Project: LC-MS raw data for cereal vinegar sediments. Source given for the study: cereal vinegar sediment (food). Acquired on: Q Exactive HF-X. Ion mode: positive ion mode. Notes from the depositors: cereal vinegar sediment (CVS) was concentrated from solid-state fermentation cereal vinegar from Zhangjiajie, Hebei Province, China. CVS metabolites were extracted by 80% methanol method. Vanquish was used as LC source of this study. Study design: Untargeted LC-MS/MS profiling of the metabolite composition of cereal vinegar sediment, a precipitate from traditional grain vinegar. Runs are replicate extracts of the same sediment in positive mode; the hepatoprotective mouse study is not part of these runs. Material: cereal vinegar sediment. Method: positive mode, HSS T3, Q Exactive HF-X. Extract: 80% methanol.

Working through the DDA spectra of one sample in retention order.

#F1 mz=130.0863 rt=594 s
  130.0868 | 6 (precursor)
  120.0241 | 5
  102.0137 | 3
  97.0083 | 14
  84.0816 | 9 (C5H10N+)
  84.0451 | 100 (C4H6NO+)
  78.9978 | 12
Annotation: Ion formula C6H12NO2+; adduct and structure open. Estimated probability 1.00.

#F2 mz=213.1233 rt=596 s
  213.1239 | 100 (precursor)
  195.1133 | 41 (C10H15N2O2+)
  177.1028 | 48 (C10H13N2O+)
  165.1027 | 4 (C9H13N2O+)
  151.0870 | 3 (C8H11N2O+)
  149.1078 | 8 (C9H13N2+)
  135.0921 | 24 (C8H11N2+)
  86.0971 | 2 (C5H12N+)
  72.0815 | 3 (C4H10N+)
  70.0659 | 2 (C4H8N+)
Annotation: C10H17N2O3+; most likely C10H16N2O3 as [M+H]+. No structure assigned. Class: Diazines. Estimated probability 0.99.
Ranked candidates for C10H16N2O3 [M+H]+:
Cc1cnc(C)c(CC(O)C(O)CO)n1 (in silico) 8%
4-(5,6-dimethylpyrazin-2-yl)butane-1,2,3-triol, Cc1ncc(CC(O)C(O)CO)nc1C 7%
Cc1cnc(CC(O)C(O)CO)c(C)n1 (in silico) 4%
something else 81%

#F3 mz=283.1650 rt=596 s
  283.1657 | 100 (precursor)
  266.1388 | 19
  238.1447 | 75 (C13H20NO3+)
  220.1338 | 39 (C13H18NO2+)
  211.1085 | 34 (C10H15N2O3+)
  193.0977 | 21 (C10H13N2O2+)
  192.1386 | 28 (C12H18NO+)
  156.1387 | 20 (C9H18NO+)
  151.0870 | 20 (C8H11N2O+)
  139.0870 | 31 (C7H11N2O+)
Annotation: Ion formula C14H23N2O4+; adduct and structure open. Estimated probability 0.93.

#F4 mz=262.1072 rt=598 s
  262.1073 | 30 (precursor)
  244.0975 | 53 (C14H14NO3+)
  226.0870 | 12 (C14H12NO2+)
  216.1026 | 15 (C13H14NO2+)
  202.0868 | 69 (C12H12NO2+)
  184.0764 | 14 (C12H10NO+)
  176.0712 | 9 (C10H10NO2+)
  151.0758 | 55 (C9H11O2+)
  135.0445 | 16 (C8H7O2+)
  94.0294 | 100 (C5H4NO+)
Annotation: Ion formula probably C14H16NO4+. This ion alone may not settle the call. Estimated probability 0.85.

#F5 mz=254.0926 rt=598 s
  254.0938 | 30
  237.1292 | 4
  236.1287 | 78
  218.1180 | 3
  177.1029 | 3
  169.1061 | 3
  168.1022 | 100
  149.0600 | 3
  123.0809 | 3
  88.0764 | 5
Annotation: No annotation.

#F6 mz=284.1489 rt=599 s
  284.1525 | 6 (precursor)
  266.1395 | 31 (C14H20NO4+)
  239.1479 | 3
  238.1445 | 100 (C13H20NO3+)
  220.1339 | 45 (C13H18NO2+)
  212.0714 | 3
  192.1388 | 14 (C12H18NO+)
  184.0762 | 3
  182.0818 | 12 (C9H12NO3+)
  137.0602 | 3
Annotation: C14H22NO5+; most likely C14H21NO5 as [M+H]+. No structure assigned. Class: Carboxylic acids and derivatives. Estimated probability 0.96.

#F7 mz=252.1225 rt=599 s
  252.1256 | 57 (precursor)
  234.1135 | 62 (C13H16NO3+)
  229.0615 | 48
  211.1449 | 86
  207.1144 | 34
  165.1029 | 95
  164.0712 | 52 (C9H10NO2+)
  109.0291 | 100 (C6H5O2+)
  86.0972 | 56 (C5H12N+)
  81.0342 | 61 (C5H5O+)
Annotation: Ion formula C13H18NO4+; adduct and structure open. Estimated probability 0.96.

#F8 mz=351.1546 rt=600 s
  305.1507 | 59 (C16H21N2O4+)
  194.1183 | 88 (C11H16NO2+)
  182.1184 | 24 (C10H16NO2+)
  176.1077 | 62 (C11H14NO+)
  164.1075 | 62 (C10H14NO+)
  148.1122 | 25 (C10H14N+)
  142.0504 | 100 (C6H8NO3+)
  138.0919 | 21 (C8H12NO+)
  138.0553 | 28 (C7H8NO2+)
  114.0555 | 24 (C5H8NO2+)
Annotation: Ion formula probably C17H23N2O6+. Estimated probability 0.82.

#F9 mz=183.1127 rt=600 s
  183.1132 | 100 (precursor)
  165.1028 | 70 (C9H13N2O+)
  141.9589 | 2
  139.0870 | 3 (C7H11N2O+)
  135.0922 | 11 (C8H11N2+)
  127.0160 | 2
  123.0922 | 8 (C7H11N2+)
  121.0767 | 1
  113.9642 | 2
  98.9849 | 2
Annotation: Ion formula C9H15N2O2+; adduct and structure open. Estimated probability 0.99.

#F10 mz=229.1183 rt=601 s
  211.1084 | 33 (C10H15N2O3+)
  211.0757 | 39
  193.0978 | 72 (C10H13N2O2+)
  183.0814 | 58
  155.0862 | 19
  151.0870 | 100 (C8H11N2O+)
  135.0921 | 22 (C8H11N2+)
  87.1004 | 18
  86.0972 | 38 (C5H12N+)
  70.0659 | 74 (C4H8N+)
Annotation: C10H17N2O4+; most likely C10H16N2O4 as [M+H]+. No structure assigned. Estimated probability 0.87.

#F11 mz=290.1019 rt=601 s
  290.1033 | 100 (precursor)
  272.1288 | 10
  272.0931 | 12 (C15H14NO4+)
  272.0623 | 11
  262.1446 | 11
  248.0922 | 10 (C13H14NO4+)
  244.0970 | 20 (C14H14NO3+)
  230.0824 | 8 (C13H12NO3+)
  219.0900 | 19 (C12H13NO3+•)
  125.0240 | 13 (C6H5O3+)
Annotation: Ion formula C15H16NO5+; adduct and structure open. Class: Carboxylic acids and derivatives. Estimated probability 0.97.

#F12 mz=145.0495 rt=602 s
  145.0503 | 19 (precursor)
  131.9619 | 5
  127.0396 | 29 (C6H7O3+)
  121.9667 | 80
  103.9564 | 17
  99.0448 | 100 (C5H7O2+)
  85.0294 | 6 (C4H5O2+)
  81.0343 | 7 (C5H5O+)
  71.0500 | 25 (C4H7O+)
  62.9299 | 8
Annotation: Ion formula C6H9O4+; adduct and structure open. Estimated probability 0.99.

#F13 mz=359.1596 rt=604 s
  323.1392 | 8
  299.1036 | 21 (C16H15N2O4+)
  267.1137 | 20 (C16H15N2O2+)
  263.1400 | 72 (C14H19N2O3+)
  200.1286 | 41 (C10H18NO3+)
  182.1179 | 9 (C10H16NO2+)
  177.0553 | 100 (C10H9O3+)
  165.1030 | 35 (C9H13N2O+)
  86.0972 | 45 (C5H12N+)
  70.0659 | 52 (C4H8N+)
Annotation: Ion formula probably C19H23N2O5+. Estimated probability 0.56.

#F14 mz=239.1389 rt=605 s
  239.1392 | 100 (precursor)
  221.1289 | 15 (C12H17N2O2+)
  211.0758 | 13
  195.1499 | 19 (C11H19N2O+)
  195.1138 | 24 (C10H15N2O2+)
  194.1180 | 19 (C11H16NO2+)
  126.0556 | 13 (C6H8NO2+)
  121.1018 | 13 (C9H13+)
  114.0922 | 16 (C6H12NO+)
  89.0604 | 29
Annotation: Ion formula C12H19N2O3+; adduct and structure open. Estimated probability 0.92.

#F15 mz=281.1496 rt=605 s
  253.1918 | 5
  253.0856 | 5
  251.1402 | 5 (C13H19N2O3+)
  221.1292 | 5 (C12H17N2O2+)
  194.1197 | 5
  166.1232 | 23 (C10H16NO+)
  165.1030 | 11 (C9H13N2O+)
  156.1388 | 100 (C9H18NO+)
  97.0655 | 5 (C6H9O+)
  70.0659 | 21 (C4H8N+)
Annotation: Ion formula probably C14H21N2O4+. Estimated probability 0.74.

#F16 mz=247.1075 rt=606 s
  247.1080 | 50 (precursor)
  229.1342 | 7
  229.0982 | 100 (C13H13N2O2+)
  219.1502 | 16
  202.1233 | 6
  174.1282 | 15
  136.0996 | 5
  124.0877 | 10
  120.0813 | 39 (C8H10N+)
  72.0815 | 16 (C4H10N+)
Annotation: Ion formula C13H15N2O3+; adduct and structure open. Estimated probability 0.99.

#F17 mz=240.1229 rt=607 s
  240.1239 | 100 (precursor)
  222.1136 | 5 (C12H16NO3+)
  194.1180 | 17 (C11H16NO2+)
  182.1184 | 3 (C10H16NO2+)
  164.0703 | 2
  148.1125 | 3 (C10H14N+)
  140.0348 | 3 (C6H6NO3+)
  137.0964 | 2 (C9H13O+)
  126.0555 | 12 (C6H8NO2+)
  69.0706 | 2 (C5H9+)
Annotation: C12H18NO4+; most likely C12H17NO4 as [M+H]+. No structure assigned. Estimated probability 0.91.

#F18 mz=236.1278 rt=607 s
  236.1290 | 100 (precursor)
  218.1185 | 37 (C13H16NO2+)
  218.0818 | 28
  194.1178 | 22 (C11H16NO2+)
  194.0825 | 15 (C10H12NO3+)
  190.1231 | 18 (C12H16NO+)
  190.0872 | 20 (C11H12NO2+)
  176.1078 | 13 (C11H14NO+)
  150.0918 | 17 (C9H12NO+)
  88.0765 | 21 (C4H10NO+)
Annotation: Ion formula C13H18NO3+; adduct and structure open. Estimated probability 0.99.

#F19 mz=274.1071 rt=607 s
  274.1078 | 100 (precursor)
  256.0971 | 31 (C15H14NO3+)
  246.1133 | 7 (C14H16NO3+)
  229.0854 | 8
  228.1027 | 68 (C14H14NO2+)
  214.0870 | 3 (C13H12NO2+)
  206.0816 | 3
  201.0554 | 3 (C12H9O3+)
  151.0394 | 6 (C8H7O3+)
  140.0345 | 3 (C6H6NO3+)
Annotation: Ion formula C15H16NO4+; adduct and structure open. Estimated probability 1.00.

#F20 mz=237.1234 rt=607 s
  237.1239 | 100 (precursor)
  220.1330 | 10
  219.0643 | 12
  209.1308 | 11
  193.1349 | 10 (C11H17N2O+)
  192.1030 | 11 (C11H14NO2+)
  191.0698 | 13
  177.1032 | 38 (C10H13N2O+)
  159.0916 | 9 (C10H11N2+)
  149.0595 | 10 (C9H9O2+)
Annotation: Ion formula C12H17N2O3+; adduct and structure open. Estimated probability 0.97.

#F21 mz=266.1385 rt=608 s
  266.1392 | 53 (precursor)
  248.1280 | 16
  238.1453 | 20 (C13H20NO3+)
  220.1343 | 100 (C13H18NO2+)
  195.1133 | 30
  192.1389 | 45 (C12H18NO+)
  178.0868 | 13 (C10H12NO2+)
  154.0868 | 88 (C8H12NO2+)
  147.0922 | 15
  72.0816 | 81 (C4H10N+)
Annotation: Ion formula C14H20NO4+; adduct and structure open. Class: Carboxylic acids and derivatives. Estimated probability 1.00.

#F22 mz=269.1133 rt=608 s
  251.1030 | 39 (C12H15N2O4+)
  242.0821 | 16
  241.1919 | 9
  241.0872 | 10
  224.1300 | 8
  223.1085 | 73 (C11H15N2O3+)
  205.0978 | 100 (C11H13N2O2+)
  128.1076 | 51 (C7H14NO+)
  86.0973 | 20 (C5H12N+)
  72.0815 | 10 (C4H10N+)
Annotation: Ion formula C12H17N2O5+; adduct and structure open. Estimated probability 0.99.

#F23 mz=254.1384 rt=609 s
  254.1392 | 100 (precursor)
  237.1249 | 1
  236.1290 | 13 (C13H18NO3+)
  177.1032 | 2
  170.0819 | 1
  169.1062 | 2
  168.1024 | 58 (C9H14NO2+)
Annotation: Ion formula C13H20NO4+; adduct and structure open. Estimated probability 0.94.

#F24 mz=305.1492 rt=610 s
  305.1520 | 59 (precursor)
  287.1397 | 16 (C16H19N2O3+)
  259.1448 | 100 (C15H19N2O2+)
  231.1502 | 61 (C14H19N2O+)
  227.1191 | 10 (C14H15N2O+)
  215.1188 | 77 (C13H15N2O+)
  151.0395 | 24 (C8H7O3+)
  120.0815 | 15 (C8H10N+)
  93.0707 | 8 (C7H9+)
  84.0816 | 9 (C5H10N+)
Annotation: Ion formula C16H21N2O4+; adduct and structure open. Estimated probability 0.99.

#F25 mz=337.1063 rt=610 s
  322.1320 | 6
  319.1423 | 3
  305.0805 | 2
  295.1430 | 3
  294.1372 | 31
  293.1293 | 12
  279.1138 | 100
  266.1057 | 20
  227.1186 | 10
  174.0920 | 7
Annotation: No confident match or formula.

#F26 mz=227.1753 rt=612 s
  227.1763 | 66 (precursor)
  199.1810 | 25 (C11H23N2O+)
  199.0894 | 6
  199.0753 | 6
  182.1545 | 27 (C11H20NO+)
  154.1595 | 20 (C10H20N+)
  141.0917 | 6 (C8H13O2+)
  114.0919 | 9 (C6H12NO+)
  86.0972 | 100 (C5H12N+)
  81.0343 | 11 (C5H5O+)
Annotation: C12H23N2O2+; most likely C12H22N2O2 as [M+H]+. No structure assigned. Estimated probability 0.93.
Ranked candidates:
Cyclo(L-leucyl-leucyl), CC(C)CC1NC(=O)C(CC(C)C)NC1=O as [M+H]+ 34%
Leucylleucine, CC(C)CC(N)C(=O)NC(CC(C)C)C(=O)O as [M+H-H2O]+ 5%
Cyclo-(Leu-Ile), CCC(C)C1N=C(O)C(CC(C)C)N=C1O as [M+H]+ 5%
something else 56%

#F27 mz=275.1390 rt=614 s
  275.1403 | 7 (precursor)
  258.1128 | 2
  230.1182 | 7 (C14H16NO2+)
  152.0426 | 3
  151.0394 | 100 (C8H7O3+)
  111.0561 | 2
Annotation: Ion formula probably C15H19N2O3+. Estimated probability 0.68.

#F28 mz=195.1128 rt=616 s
  195.1133 | 100 (precursor)
  178.0870 | 2 (C10H12NO2+)
  177.1033 | 12 (C10H13N2O+)
  177.0549 | 3
  149.1074 | 4 (C9H13N2+)
  135.0921 | 4 (C8H11N2+)
  113.9643 | 3
  108.0451 | 2 (C6H6NO+)
  98.0607 | 2 (C5H8NO+)
  70.0659 | 12 (C4H8N+)
Annotation: Ion formula C10H15N2O2+; adduct and structure open. May be an in-source fragment. Estimated probability 0.99.

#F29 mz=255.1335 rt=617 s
  237.1245 | 77 (C12H17N2O3+)
  213.1228 | 11
  195.1134 | 60 (C10H15N2O2+)
  177.1029 | 100 (C10H13N2O+)
  169.1059 | 15
  165.1027 | 11 (C9H13N2O+)
  159.0930 | 8 (C10H11N2+)
  149.1082 | 10 (C9H13N2+)
  135.0923 | 15 (C8H11N2+)
  86.0973 | 9 (C5H12N+)
Annotation: C12H19N2O4+; most likely C12H18N2O4 as [M+H]+. No structure assigned. Estimated probability 0.97.

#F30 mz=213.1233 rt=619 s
  213.1240 | 100 (precursor)
  195.1134 | 39 (C10H15N2O2+)
  178.1064 | 2
  177.1029 | 46 (C10H13N2O+)
  165.1030 | 3 (C9H13N2O+)
  151.0870 | 4 (C8H11N2O+)
  149.1079 | 8 (C9H13N2+)
  135.0921 | 23 (C8H11N2+)
  72.0816 | 3 (C4H10N+)
  61.0293 | 2 (C2H5O2+)
Annotation: C10H17N2O3+; most likely C10H16N2O3 as [M+H]+. No structure assigned. Class: Diazines. Estimated probability 0.99.
Ranked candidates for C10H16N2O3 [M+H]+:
Cc1cnc(C)c(CC(O)C(O)CO)n1 (in silico) 8%
4-(5,6-dimethylpyrazin-2-yl)butane-1,2,3-triol, Cc1ncc(CC(O)C(O)CO)nc1C 7%
Cc1cnc(CC(O)C(O)CO)c(C)n1 (in silico) 4%
something else 81%

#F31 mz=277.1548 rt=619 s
  277.1556 | 85 (precursor)
  232.1434 | 26
  205.0977 | 30 (C11H13N2O2+)
  187.0874 | 100 (C11H11N2O+)
  135.1177 | 31 (C10H15+)
  121.1017 | 34 (C9H13+)
  107.0859 | 31 (C8H11+)
  95.0863 | 31 (C7H11+)
  93.0707 | 44 (C7H9+)
  81.0706 | 29 (C6H9+)
Annotation: Ion formula probably C15H21N2O3+. Estimated probability 0.81.

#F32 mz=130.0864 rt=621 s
  130.0866 | 6 (precursor)
  120.0242 | 5
  102.0137 | 2
  97.0084 | 12
  84.0815 | 8 (C5H10N+)
  84.0452 | 100 (C4H6NO+)
  78.9979 | 11
Annotation: Ion formula C6H12NO2+; adduct and structure open. Estimated probability 1.00.

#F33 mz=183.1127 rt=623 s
  183.1132 | 100 (precursor)
  165.1027 | 70 (C9H13N2O+)
  139.0871 | 3 (C7H11N2O+)
  135.0921 | 12 (C8H11N2+)
  123.0922 | 8 (C7H11N2+)
  113.9642 | 2
Annotation: Ion formula C9H15N2O2+; adduct and structure open. Estimated probability 0.99.

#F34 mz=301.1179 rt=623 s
  301.1201 | 100 (precursor)
  257.1292 | 15 (C15H17N2O2+)
  255.1136 | 37 (C15H15N2O2+)
  227.1264 | 7
  222.0769 | 12 (C11H12NO4+)
  132.1024 | 3
  118.0868 | 4
  86.0974 | 8
  81.0342 | 4 (C5H5O+)
  72.0816 | 5 (C4H10N+)
Annotation: Ion formula C16H17N2O4+; adduct and structure open. Estimated probability 0.99.

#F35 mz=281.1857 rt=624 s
  281.1884 | 100 (precursor)
  240.0662 | 7
  195.1134 | 98 (C10H15N2O2+)
  179.1185 | 10 (C10H15N2O+)
  177.1029 | 38 (C10H13N2O+)
  161.1080 | 14 (C10H13N2+)
  156.1389 | 29 (C9H18NO+)
  149.1082 | 7 (C9H13N2+)
  135.0920 | 7 (C8H11N2+)
  123.0921 | 8 (C7H11N2+)
Annotation: Ion formula C15H25N2O3+; adduct and structure open. Estimated probability 0.96.

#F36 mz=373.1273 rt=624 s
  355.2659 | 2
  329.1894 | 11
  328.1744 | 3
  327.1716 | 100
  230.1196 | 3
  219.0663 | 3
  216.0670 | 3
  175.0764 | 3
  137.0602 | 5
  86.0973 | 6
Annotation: Unknown.

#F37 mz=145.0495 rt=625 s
  145.0501 | 22 (precursor)
  131.9627 | 5
  127.0395 | 34 (C6H7O3+)
  121.9667 | 84
  103.9562 | 20
  99.0448 | 100 (C5H7O2+)
  85.0292 | 6 (C4H5O2+)
  81.0343 | 7 (C5H5O+)
  71.0500 | 23 (C4H7O+)
  62.9299 | 9
Annotation: Ion formula C6H9O4+; adduct and structure open. Estimated probability 0.99.

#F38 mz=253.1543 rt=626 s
  253.1553 | 43 (precursor)
  236.1288 | 56 (C13H18NO3+)
  209.1295 | 17 (C11H17N2O2+)
  207.1505 | 26 (C12H19N2O+)
  181.0977 | 21 (C9H13N2O2+)
  168.1024 | 100 (C9H14NO2+)
  167.0831 | 24 (C8H11N2O2+)
  154.0867 | 15 (C8H12NO2+)
  140.0345 | 12 (C6H6NO3+)
  94.0656 | 24 (C6H8N+)
Annotation: Ion formula probably C13H21N2O3+. Estimated probability 0.82.
